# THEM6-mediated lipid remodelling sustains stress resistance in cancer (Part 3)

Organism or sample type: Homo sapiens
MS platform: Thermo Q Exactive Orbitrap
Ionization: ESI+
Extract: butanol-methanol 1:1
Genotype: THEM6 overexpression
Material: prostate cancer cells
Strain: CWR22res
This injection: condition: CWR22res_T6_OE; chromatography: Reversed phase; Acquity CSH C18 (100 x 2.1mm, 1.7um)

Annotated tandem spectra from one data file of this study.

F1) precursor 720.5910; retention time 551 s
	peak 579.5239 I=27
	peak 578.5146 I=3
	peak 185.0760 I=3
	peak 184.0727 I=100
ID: [M+H]+ of PC O-32:0, C40H82NO7P (rule-based lipid annotation).
Peak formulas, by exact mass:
184.0727 = C5H15NO4P+

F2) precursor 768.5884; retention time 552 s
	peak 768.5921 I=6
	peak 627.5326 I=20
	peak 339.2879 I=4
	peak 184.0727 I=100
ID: [M+H]+ of PC O-36:4, C44H82NO7P (rule-based lipid annotation).
Peak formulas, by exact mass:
768.5921 = precursor
627.5326 = C41H71O4+ (C3H12NO3P lost)
184.0727 = C5H15NO4P+

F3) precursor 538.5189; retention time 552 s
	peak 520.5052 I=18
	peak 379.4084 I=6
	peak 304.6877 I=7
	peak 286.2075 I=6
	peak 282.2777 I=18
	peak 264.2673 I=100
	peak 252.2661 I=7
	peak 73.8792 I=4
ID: ceramide; Cer 18:1;O2/16:0; C34H67NO3; [M+H]+. Double-bond positions are not determined.
Peak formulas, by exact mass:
520.5052 = C34H66NO2+ (H2O lost)
282.2777 = C18H36NO+
264.2673 = C18H34N+

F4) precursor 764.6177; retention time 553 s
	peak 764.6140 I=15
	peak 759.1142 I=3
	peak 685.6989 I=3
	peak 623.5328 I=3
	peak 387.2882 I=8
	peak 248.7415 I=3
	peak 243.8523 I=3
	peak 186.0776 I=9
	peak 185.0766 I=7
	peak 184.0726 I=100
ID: Unassigned.

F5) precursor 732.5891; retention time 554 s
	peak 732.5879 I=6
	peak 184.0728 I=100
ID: Likely formula C41H82NO7P ([M+H]+, ion C41H83NO7P+).
Peak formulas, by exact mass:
732.5879 = precursor
184.0728 = C5H15NO4P+

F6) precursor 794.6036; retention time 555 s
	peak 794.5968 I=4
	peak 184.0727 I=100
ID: Lipid: PC O-38:5 (C46H84NO7P, [M+H]+).
Peak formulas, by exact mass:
794.5968 = precursor
184.0727 = C5H15NO4P+

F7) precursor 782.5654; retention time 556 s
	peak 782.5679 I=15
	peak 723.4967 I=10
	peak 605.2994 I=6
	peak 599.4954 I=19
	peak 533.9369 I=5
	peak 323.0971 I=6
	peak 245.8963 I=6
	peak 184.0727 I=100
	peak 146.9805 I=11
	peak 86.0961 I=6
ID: The ion is C42H82NNaO8P+.
Peak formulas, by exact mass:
782.5679 = precursor
146.9805 = C2H5NaO4P+
86.0961 = C5H12N+

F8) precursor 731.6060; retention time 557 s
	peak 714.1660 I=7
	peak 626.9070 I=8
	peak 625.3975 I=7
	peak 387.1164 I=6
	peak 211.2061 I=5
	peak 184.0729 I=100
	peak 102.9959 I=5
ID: Lipid: SM 36:1;O2 (C41H83N2O6P, [M+H]+).
Peak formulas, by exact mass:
184.0729 = C5H15NO4P+

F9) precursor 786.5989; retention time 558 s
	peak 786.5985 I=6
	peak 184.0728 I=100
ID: The ion is C44H85NO8P+.
Peak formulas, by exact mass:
786.5985 = precursor
184.0728 = C5H15NO4P+

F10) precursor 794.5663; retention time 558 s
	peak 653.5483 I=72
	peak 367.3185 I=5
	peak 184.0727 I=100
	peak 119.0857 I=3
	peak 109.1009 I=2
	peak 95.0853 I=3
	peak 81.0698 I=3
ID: The ion is C45H81NO8P+.
Peak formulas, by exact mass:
653.5483 = C43H73O4+ (C2H8NO4P lost)
367.3185 = C23H43O3+
184.0727 = C5H15NO4P+

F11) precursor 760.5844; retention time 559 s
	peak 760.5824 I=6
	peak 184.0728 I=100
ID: Likely formula C42H82NO8P ([M+H]+, ion C42H83NO8P+). Likely class: Glycerophospholipids.
Peak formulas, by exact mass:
760.5824 = precursor
184.0728 = C5H15NO4P+

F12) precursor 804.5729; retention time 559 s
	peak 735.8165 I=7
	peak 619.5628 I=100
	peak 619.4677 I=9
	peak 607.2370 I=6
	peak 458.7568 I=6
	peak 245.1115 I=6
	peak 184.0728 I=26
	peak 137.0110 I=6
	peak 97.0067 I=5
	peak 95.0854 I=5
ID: Fragments are those of a phosphatidylserine. Mass fits PS 37:1, C43H82NO10P, as [M+H]+. Sum composition; the individual chains are not resolved.
Peak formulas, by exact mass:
619.5628 = C40H75O4+ (C3H8NO6P lost)
619.4677 = C34H68O7P+ (C9H15NO3 lost)
95.0854 = C7H11+

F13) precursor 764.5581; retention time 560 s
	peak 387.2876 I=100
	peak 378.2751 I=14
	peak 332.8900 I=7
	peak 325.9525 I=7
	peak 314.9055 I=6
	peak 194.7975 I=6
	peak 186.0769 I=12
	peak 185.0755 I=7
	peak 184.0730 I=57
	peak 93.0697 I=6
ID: Level 3: PC O-36:6 | C44H78NO7P | [M+H]+.
Peak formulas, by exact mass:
387.2876 = C25H39O3+
378.2751 = C19H41NO4P+
184.0730 = C5H15NO4P+
93.0697 = C7H9+

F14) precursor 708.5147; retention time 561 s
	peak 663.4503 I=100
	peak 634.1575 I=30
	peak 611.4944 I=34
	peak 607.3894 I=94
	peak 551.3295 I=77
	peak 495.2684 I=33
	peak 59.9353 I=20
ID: Not annotated.

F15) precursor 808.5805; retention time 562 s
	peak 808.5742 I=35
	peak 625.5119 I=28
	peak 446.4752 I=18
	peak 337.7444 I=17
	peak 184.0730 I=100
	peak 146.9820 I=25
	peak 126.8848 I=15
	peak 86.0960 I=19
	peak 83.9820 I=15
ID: The ion is C44H84NNaO8P+. This ion alone may not settle the call.
Peak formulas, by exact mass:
808.5742 = precursor
146.9820 = C2H5NaO4P+
86.0960 = C5H12N+

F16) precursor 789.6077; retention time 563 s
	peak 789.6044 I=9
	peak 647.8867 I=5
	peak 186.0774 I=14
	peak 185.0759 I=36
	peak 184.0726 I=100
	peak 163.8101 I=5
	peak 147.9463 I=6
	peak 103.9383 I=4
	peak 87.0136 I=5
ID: No confident match or formula.

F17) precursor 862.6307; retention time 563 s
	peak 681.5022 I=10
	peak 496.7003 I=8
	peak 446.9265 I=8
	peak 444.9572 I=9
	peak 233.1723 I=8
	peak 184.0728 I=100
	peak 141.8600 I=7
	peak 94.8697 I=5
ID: Fragments are those of a phosphatidylcholine. Mass fits PC 42:6, C50H88NO8P, as [M+H]+.
Peak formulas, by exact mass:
184.0728 = C5H15NO4P+

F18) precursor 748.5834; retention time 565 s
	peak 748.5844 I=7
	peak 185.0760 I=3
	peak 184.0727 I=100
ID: Likely formula C41H82NO8P ([M+H]+, ion C41H83NO8P+). Likely class: Glycerophospholipids.
Peak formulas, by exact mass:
748.5844 = precursor
184.0727 = C5H15NO4P+

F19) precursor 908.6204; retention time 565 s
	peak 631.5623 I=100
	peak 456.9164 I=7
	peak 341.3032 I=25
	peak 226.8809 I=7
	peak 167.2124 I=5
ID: phosphatidylinositol; PI 38:2; C47H87O13P; [M+NH4]+.
Peak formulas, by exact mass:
631.5623 = C41H75O4+
341.3032 = C21H41O3+

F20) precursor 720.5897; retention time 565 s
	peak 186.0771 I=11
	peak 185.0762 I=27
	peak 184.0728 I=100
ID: Lipid PC O-32:0 (C40H82NO7P, [M+H]+); chains and positions are not fixed.
Peak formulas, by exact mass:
184.0728 = C5H15NO4P+

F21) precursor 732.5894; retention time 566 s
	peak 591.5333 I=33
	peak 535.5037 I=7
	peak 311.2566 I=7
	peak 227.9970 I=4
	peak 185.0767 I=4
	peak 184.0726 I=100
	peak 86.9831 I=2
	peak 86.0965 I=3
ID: ether phosphatidylcholine; PC O-33:1; C41H82NO7P; [M+H]+. Only the total of carbons and double bonds is known.
Peak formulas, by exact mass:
591.5333 = C38H71O4+ (C3H12NO3P lost)
311.2566 = C19H35O3+
184.0726 = C5H15NO4P+

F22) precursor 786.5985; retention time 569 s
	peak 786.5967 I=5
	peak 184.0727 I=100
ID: The ion is C44H85NO8P+.
Peak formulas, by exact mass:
786.5967 = precursor
184.0727 = C5H15NO4P+

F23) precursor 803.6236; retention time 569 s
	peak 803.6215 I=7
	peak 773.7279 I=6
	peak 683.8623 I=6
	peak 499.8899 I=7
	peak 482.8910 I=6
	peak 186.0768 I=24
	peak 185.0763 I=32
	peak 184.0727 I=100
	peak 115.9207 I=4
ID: Unassigned.

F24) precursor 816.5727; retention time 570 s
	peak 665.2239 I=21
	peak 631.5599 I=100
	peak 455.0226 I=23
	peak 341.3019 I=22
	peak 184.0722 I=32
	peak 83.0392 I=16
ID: [M+H]+ of PS 38:2, C44H82NO10P (rule-based lipid annotation).

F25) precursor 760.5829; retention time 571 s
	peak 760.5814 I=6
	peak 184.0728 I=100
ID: Likely formula C42H82NO8P ([M+H]+, ion C42H83NO8P+).
Peak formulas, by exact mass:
760.5814 = precursor
184.0728 = C5H15NO4P+

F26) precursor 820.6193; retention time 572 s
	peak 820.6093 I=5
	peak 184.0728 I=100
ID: Level 3: PC O-40:6 | C48H86NO7P | [M+H]+.
Peak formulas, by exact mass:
820.6093 = precursor
184.0728 = C5H15NO4P+

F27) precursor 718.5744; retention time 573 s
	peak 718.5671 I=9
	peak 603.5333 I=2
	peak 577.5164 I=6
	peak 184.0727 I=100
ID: [M+H]+ of PC O-32:1, C40H80NO7P (rule-based lipid annotation). Only the total of carbons and double bonds is known.
Peak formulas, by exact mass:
718.5671 = precursor
577.5164 = C37H69O4+ (C3H12NO3P lost)
184.0727 = C5H15NO4P+

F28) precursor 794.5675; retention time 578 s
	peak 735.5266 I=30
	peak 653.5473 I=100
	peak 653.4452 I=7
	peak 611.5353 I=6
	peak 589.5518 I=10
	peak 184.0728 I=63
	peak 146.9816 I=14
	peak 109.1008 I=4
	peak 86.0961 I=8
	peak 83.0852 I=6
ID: The ion is C45H81NO8P+.
Peak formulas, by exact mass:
735.5266 = C43H76O7P+ (C2H5NO lost)
653.5473 = C43H73O4+ (C2H8NO4P lost)
611.5353 = C41H71O3+ (C4H10NO5P lost)
589.5518 = C39H73O3+
184.0728 = C5H15NO4P+
109.1008 = C8H13+
86.0961 = C5H12N+
83.0852 = C6H11+

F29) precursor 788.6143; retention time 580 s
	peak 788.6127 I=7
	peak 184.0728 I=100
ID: Likely formula C44H86NO8P ([M+H]+, ion C44H87NO8P+).
Peak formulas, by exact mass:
788.6127 = precursor
184.0728 = C5H15NO4P+

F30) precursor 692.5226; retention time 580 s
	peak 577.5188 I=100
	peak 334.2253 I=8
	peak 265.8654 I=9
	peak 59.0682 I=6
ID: The ion is C37H75NO8P+.

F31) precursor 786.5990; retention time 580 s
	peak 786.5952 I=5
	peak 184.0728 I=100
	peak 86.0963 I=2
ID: Level 3: PC 36:2 | C44H84NO8P | [M+H]+.
Peak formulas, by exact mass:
786.5952 = precursor
184.0728 = C5H15NO4P+

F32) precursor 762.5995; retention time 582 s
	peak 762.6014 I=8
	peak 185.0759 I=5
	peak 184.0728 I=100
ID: Likely formula C42H84NO8P ([M+H]+, ion C42H85NO8P+).
Peak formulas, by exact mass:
762.6014 = precursor
184.0728 = C5H15NO4P+

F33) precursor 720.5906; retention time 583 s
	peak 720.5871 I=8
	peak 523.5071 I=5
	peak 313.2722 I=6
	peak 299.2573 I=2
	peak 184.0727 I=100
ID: [M+H]+ of PC O-32:0, C40H82NO7P (rule-based lipid annotation).
Peak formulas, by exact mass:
720.5871 = precursor
523.5071 = C34H67O3+ (C6H16NO4P lost)
313.2722 = C19H37O3+
184.0727 = C5H15NO4P+

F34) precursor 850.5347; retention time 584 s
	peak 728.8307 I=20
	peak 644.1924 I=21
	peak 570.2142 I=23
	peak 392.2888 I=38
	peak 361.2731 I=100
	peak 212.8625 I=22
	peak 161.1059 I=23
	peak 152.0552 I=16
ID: No confident match or formula.

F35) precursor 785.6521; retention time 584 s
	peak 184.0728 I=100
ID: Likely formula C45H89N2O6P ([M+H]+, ion C45H90N2O6P+).
Peak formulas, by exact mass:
184.0728 = C5H15NO4P+

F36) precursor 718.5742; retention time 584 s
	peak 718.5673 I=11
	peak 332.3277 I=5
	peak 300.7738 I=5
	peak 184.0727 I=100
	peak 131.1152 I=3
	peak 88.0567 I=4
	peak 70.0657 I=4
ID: Lipid: PC O-32:1 (C40H80NO7P, [M+H]+).
Peak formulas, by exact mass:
718.5673 = precursor
184.0727 = C5H15NO4P+

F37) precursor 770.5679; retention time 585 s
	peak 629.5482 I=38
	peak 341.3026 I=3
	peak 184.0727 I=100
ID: The ion is C43H81NO8P+.
Peak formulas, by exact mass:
629.5482 = C41H73O4+ (C2H8NO4P lost)
184.0727 = C5H15NO4P+

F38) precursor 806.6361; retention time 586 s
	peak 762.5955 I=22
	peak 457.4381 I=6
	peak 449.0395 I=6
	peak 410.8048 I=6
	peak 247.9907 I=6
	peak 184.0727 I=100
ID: Unassigned.
